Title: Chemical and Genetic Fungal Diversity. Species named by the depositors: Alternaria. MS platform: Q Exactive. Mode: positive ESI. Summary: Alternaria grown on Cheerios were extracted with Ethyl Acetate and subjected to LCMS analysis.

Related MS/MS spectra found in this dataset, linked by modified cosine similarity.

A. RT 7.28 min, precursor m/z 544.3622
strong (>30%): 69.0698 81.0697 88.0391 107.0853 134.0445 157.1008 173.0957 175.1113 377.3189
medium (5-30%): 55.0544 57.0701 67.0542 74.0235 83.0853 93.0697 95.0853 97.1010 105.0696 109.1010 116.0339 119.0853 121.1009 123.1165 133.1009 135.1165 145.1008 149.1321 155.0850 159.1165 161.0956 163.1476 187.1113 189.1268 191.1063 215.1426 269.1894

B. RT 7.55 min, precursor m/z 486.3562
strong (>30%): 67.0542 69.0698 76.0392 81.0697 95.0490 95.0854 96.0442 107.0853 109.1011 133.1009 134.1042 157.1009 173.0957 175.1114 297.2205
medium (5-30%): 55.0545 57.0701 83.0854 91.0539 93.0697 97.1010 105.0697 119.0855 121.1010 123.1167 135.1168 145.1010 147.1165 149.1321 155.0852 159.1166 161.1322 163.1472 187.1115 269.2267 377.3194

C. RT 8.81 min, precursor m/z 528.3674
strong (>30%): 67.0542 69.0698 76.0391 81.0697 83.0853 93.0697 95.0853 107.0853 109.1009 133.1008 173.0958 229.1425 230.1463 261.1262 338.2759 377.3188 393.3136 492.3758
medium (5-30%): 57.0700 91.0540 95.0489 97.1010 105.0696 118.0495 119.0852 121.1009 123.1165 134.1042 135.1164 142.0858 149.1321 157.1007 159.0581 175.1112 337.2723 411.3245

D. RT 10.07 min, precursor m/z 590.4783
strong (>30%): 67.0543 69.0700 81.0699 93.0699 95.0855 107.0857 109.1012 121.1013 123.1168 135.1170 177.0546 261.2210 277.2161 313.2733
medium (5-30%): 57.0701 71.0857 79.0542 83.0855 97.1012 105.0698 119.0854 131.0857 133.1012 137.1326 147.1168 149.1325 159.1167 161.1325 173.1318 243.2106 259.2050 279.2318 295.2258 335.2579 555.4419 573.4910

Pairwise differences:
D vs B: delta m/z 104.1221, +C6H16O
A vs B: delta m/z 58.0060, +C2H2O2
C vs B: delta m/z 42.0111, +C2H2O

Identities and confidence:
D: Fragments: 277.2161 C18H29O2+, 121.1013 C9H13+, 109.1012 C8H13+, 95.0855 C7H11+, 81.0699 C6H9+, 67.0543 C5H7+. DG 33:5, C36H60O5, [M+NH4]+; diacylglycerol by its class-specific fragments. Sum composition; the individual chains are not resolved.
B: Ion formula C30H48NO4+; adduct and structure open. Class: Steroids and steroid derivatives. Estimated probability 0.99.
A: Ion formula C32H50NO6+; adduct and structure open.
C: Ion formula C32H50NO5+; adduct and structure open.
